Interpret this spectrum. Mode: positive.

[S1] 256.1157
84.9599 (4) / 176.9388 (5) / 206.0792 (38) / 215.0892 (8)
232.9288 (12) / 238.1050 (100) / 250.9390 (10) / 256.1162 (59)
Composition C10H19NNaO5+; not identified further. This ion alone may not settle the call. Retention 71 s.

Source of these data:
Source given for the study: environmental samples
Acquired on: Q Exactive
Preparation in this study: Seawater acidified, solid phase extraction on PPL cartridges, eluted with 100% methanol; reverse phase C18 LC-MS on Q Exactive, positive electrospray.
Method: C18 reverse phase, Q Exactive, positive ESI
Extract: solid phase extraction (PPL), methanol
Material: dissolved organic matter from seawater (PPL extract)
Study: Lab ETNP 2017 and 2018
